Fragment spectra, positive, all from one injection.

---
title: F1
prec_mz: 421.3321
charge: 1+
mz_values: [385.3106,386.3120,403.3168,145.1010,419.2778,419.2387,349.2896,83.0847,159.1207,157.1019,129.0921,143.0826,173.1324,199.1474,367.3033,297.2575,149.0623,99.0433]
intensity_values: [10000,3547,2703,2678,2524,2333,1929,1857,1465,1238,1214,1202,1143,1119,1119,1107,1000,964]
label: ["C26H41O2+ (2 H2O lost)",null,null,"C11H13+",null,null,"C26H37+ (H8O4 lost)","C6H11+",null,"C12H13+","C7H13O2+",null,"C13H17+","C15H19+","C26H39O+ (3 H2O lost)",null,null,"C5H7O2+"]
Annotation: Ion formula C26H45O4+; adduct and structure open. Likely class: Steroids and steroid derivatives. It comes off at 229 s.
Ranked candidates for C26H44O4 [M+H]+: Obeticholic acid, CCC1C(O)C2C3CCC(C(C)CCC(=O)O)C3(C)CCC2C2(C)CCC(O)CC12, p=0.26; something else, p=0.74

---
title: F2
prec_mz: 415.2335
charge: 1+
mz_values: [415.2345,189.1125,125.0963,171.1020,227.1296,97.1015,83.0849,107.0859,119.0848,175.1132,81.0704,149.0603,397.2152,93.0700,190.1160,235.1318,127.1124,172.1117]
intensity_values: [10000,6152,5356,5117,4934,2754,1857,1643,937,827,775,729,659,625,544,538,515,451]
label: ["C21H35O8+ precursor","C9H17O4+","C8H13O+","C9H15O3+","C12H19O4+ (C9H16O4 lost)","C7H13+","C6H11+","C8H11+","C9H11+","C12H15O+","C6H9+","C9H9O2+",null,"C7H9+",null,"C14H19O3+ (C7H16O5 lost)","C8H15O+",null]
Annotation: Ion formula C21H35O8+; adduct and structure open. It comes off at 217 s.

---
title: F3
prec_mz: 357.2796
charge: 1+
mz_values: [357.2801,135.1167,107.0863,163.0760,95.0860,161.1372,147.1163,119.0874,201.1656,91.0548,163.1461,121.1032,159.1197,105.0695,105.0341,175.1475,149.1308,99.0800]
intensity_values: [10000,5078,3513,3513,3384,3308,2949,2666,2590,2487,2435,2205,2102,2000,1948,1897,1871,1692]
label: ["C24H37O2+ precursor","C10H15+","C8H11+","C10H11O2+ (C14H26 lost)","C7H11+",null,"C11H15+",null,"C15H21+ (C9H16O2 lost)","C7H7+",null,null,null,"C8H9+","C7H5O+","C13H19+ (C11H18O2 lost)",null,"C6H11O+"]
Annotation: Ion formula C24H37O2+; adduct and structure open. It comes off at 250 s.

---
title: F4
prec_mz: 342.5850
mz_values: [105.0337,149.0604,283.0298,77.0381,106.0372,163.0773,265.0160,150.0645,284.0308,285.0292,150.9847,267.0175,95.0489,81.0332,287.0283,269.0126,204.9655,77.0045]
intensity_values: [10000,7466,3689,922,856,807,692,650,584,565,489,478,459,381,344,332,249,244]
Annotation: Not annotated. It comes off at 283 s.

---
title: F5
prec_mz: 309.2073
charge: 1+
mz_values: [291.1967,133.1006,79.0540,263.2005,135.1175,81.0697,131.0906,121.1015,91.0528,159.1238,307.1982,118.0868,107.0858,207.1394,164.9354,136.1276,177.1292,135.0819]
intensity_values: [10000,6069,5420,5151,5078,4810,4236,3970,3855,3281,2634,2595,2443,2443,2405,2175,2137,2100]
label: ["C18H27O3+ (H2O lost)","C10H13+ (C8H16O4 lost)","C6H7+","C17H27O2+ (CH2O2 lost)","C10H15+ (C8H14O4 lost)","C6H9+",null,"C9H13+ (C9H16O4 lost)",null,null,null,null,"C8H11+","C13H19O2+ (C5H10O2 lost)",null,null,"C12H17O+ (C6H12O3 lost)","C9H11O+ (C9H18O3 lost)"]
Annotation: Ion formula C18H29O4+; adduct and structure open. It comes off at 241 s.

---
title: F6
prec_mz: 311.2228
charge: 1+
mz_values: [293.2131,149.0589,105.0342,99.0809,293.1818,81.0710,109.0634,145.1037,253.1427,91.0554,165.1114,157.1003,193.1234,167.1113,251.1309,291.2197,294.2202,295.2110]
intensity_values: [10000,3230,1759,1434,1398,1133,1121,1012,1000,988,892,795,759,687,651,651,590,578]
label: ["C18H29O3+ (H2O lost)","C9H9O2+ (C9H22O2 lost)","C7H5O+","C6H11O+",null,"C6H9+",null,null,"C14H21O4+ (C4H10 lost)","C7H7+","C7H17O4+ (C11H14 lost)","C12H13+ (C6H18O4 lost)","C12H17O2+ (C6H14O2 lost)",null,null,null,null,null]
Annotation: Ion formula C18H31O4+; adduct and structure open. It comes off at 297 s.
Ranked candidates for C18H30O4 [M+H]+: Plymuthipyranone B, CCCCCCCCCC1CC(=O)C(=C(O)CCC)C(=O)O1, p=0.08; 3-(1-hydroxydecylidene)-6-propyloxane-2,4-dione, CCCCCCCCCC(O)=C1C(=O)CC(CCC)OC1=O, p=0.03; something else, p=0.89

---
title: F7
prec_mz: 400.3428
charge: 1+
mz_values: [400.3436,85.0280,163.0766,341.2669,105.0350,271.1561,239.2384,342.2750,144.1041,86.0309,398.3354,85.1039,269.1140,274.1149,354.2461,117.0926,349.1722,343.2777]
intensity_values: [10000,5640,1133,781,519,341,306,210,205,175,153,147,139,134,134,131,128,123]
label: ["C23H46NO4+ precursor","C4H5O2+","C10H11O2+","C20H37O4+ (C3H9N lost)","C7H5O+",null,"C16H31O+ (C7H15NO3 lost)",null,null,null,null,null,null,null,null,null,null,null]
Annotation: Ion formula C23H46NO4+; adduct and structure open. It comes off at 322 s.

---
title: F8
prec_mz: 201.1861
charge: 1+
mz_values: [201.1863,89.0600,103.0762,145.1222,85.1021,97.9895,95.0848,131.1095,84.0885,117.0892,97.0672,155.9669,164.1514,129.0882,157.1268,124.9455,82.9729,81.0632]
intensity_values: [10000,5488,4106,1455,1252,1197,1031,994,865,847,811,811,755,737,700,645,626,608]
label: ["C12H25O2+ precursor",null,"C5H11O2+ (C7H14 lost)","C8H17O2+ (C4H8 lost)","C6H13+ (C6H12O2 lost)",null,"C7H11+ (C5H14O2 lost)",null,null,null,null,null,null,null,null,null,null,null]
Annotation: C12H25O2+; most likely C12H24O2 as [M+H]+. No structure assigned. It comes off at 337 s.
Ranked candidates for C12H24O2 [M+H]+: Dodecanoic acid, CCCCCCCCCCCC(=O)O, p=0.30; Decyl acetate, CCCCCCCCCCOC(C)=O, p=0.09; something else, p=0.61

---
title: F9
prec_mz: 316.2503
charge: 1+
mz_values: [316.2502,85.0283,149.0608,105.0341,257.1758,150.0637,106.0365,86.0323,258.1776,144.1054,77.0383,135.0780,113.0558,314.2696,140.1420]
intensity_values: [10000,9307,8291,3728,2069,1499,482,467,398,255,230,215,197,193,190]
label: ["C17H34NO4+ precursor","C4H5O2+","C9H9O2+ (C8H25NO2 lost)","C7H5O+","C14H25O4+ (C3H9N lost)",null,null,null,null,null,null,null,null,null,null]
Annotation: Ion formula C17H34NO4+; adduct and structure open. It comes off at 216 s.

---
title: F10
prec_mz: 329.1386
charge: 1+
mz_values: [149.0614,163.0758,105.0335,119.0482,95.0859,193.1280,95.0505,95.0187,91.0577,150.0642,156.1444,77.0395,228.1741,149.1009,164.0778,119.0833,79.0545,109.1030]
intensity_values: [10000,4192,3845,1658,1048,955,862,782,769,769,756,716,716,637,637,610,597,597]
label: ["C9H9O2+ (C10H12O3 lost)","C10H11O2+ (C9H10O3 lost)","C7H5O+","C8H7O+","C7H11+",null,"C6H7O+",null,null,null,null,"C6H5+",null,null,null,null,"C6H7+",null]
Annotation: C19H21O5+; most likely C19H20O5 as [M+H]+. No structure assigned. It comes off at 303 s.
Ranked candidates for C19H20O5 [M+H]+: 2-(2-benzoyloxypropoxy)ethyl benzoate, CC(COCCOC(=O)c1ccccc1)OC(=O)c1ccccc1, p=0.21; something else, p=0.79

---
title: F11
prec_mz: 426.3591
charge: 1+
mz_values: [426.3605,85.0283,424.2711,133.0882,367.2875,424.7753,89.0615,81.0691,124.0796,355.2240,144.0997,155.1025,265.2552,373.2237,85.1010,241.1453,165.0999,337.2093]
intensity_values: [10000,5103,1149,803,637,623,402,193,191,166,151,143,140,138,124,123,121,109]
label: ["C25H48NO4+ precursor","C4H5O2+",null,null,"C22H39O4+ (C3H9N lost)",null,null,null,null,null,null,null,null,null,null,null,null,null]
Annotation: Ion formula C25H48NO4+; adduct and structure open. It comes off at 333 s.

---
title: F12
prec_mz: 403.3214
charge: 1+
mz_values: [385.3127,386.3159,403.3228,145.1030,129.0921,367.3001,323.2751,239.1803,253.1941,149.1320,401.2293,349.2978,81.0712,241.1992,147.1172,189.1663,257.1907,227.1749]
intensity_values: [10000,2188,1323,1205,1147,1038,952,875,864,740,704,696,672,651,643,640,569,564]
label: ["C26H41O2+ (H2O lost)",null,"C26H43O3+ precursor","C11H13+","C7H13O2+","C26H39O+ (2 H2O lost)","C24H35+ (C2H8O3 lost)",null,null,"C11H17+",null,null,"C6H9+",null,"C11H15+",null,"C18H25O+ (C8H18O2 lost)",null]
Annotation: Ion formula C26H43O3+; adduct and structure open. It comes off at 228 s.

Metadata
Species: Homo sapiens
Acquired on: maXis
This injection: extract: ethanol extraction; material: stool; clinical group: rotavirus vaccine non-responder; recent antibiotic use: <1 month
Project: CMI - UVA Fecal Metabolomics 10.11.2018
Accession: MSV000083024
